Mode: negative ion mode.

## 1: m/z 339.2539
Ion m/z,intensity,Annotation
339.2542,100,precursor
295.2642,76,C19H35O2-
183.0121,36,
Result: Likely formula C20H36O4 ([M-H]-, ion C20H35O4-). (p = 0.93).

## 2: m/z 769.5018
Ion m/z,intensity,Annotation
769.5042,100,precursor
279.2331,88,C18H31O2-
152.9960,5,C3H6O5P-
281.2484,3,
Result: [M-H]- of PG 18:2_18:2, C42H75O10P (rule-based lipid annotation).

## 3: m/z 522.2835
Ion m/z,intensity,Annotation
522.2811,100,precursor
152.9960,81,C3H6O5P-
435.2517,61,C21H40O7P-
78.9588,18,O3P-
Result: Lipid LPS 18:1 (C24H46NO9P, [M-H]-); chains and positions are not fixed. (p = 0.92).

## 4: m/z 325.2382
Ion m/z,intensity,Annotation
307.2277,100,C19H31O3-
183.0121,82,
225.1496,65,C13H21O3-
185.1183,55,C10H17O3-
171.1028,50,C9H15O3-
211.1340,50,C12H19O3-
113.0973,13,C7H13O-
307.1914,10,
Result: The ion is C19H33O4-. (p = 1.00).

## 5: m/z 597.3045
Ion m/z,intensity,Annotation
597.3051,100,precursor
281.2487,31,C18H33O2-
152.9960,18,C3H6O5P-
241.0121,12,C6H10O8P-
78.9589,7,O3P-
315.0485,4,C9H16O10P-
417.2405,2,C21H38O6P-
96.9698,2,H2O4P-
Result: Level 3: LPI 18:1 | C27H51O12P | [M-H]-.

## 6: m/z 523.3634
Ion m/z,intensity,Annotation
523.3664,100,precursor
125.0973,54,C8H13O-
279.2329,49,C18H31O2-
187.0977,28,C9H15O4-
261.1346,22,C12H21O6-
196.8950,21,
243.1239,16,C12H19O5-
Result: The ion is C30H51O7-. Class: Glycerolipids. (p = 0.99).

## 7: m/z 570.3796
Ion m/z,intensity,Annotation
570.3807,100,precursor
434.3429,13,C30H44NO-
130.0874,8,C6H12NO2-
472.3577,5,C33H46NO-
552.3693,4,C34H50NO5-
323.2744,4,C24H35-
Result: Likely formula C34H53NO6 ([M-H]-, ion C34H52NO6-). (p = 0.88).

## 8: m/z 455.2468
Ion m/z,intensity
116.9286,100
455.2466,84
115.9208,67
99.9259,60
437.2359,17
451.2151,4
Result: No confident match or formula.

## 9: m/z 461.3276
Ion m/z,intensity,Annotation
461.3289,100,precursor
401.3062,17,C26H41O3-
399.3280,5,C27H43O2-
373.3115,3,C25H41O2-
Result: The ion is C28H45O5-. (p = 1.00).

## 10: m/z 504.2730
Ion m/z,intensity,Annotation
279.2328,100,C18H31O2-
504.2735,100,precursor
152.9956,8,C3H6O5P-
Result: Likely formula C24H44NO8P ([M-H]-, ion C24H43NO8P-). Class: Glycerophospholipids. (p = 0.99).
Ranked candidates for C24H44NO8P [M-H]-: CCCCCC=CCC=CCCCCCCCC(=O)OCC(O)COP(=O)(O)OCCNC=O (in silico), p=0.18; CCCCC=CCC=CCCCCCCCC(=O)NCCOP(=O)(O)OCC(O)COC(C)=O, p=0.06; other, p=0.76

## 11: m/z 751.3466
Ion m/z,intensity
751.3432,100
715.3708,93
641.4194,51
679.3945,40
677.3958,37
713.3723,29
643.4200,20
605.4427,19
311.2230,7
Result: Not annotated.

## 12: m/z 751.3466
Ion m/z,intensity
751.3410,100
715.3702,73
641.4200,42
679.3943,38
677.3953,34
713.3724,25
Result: Not annotated.
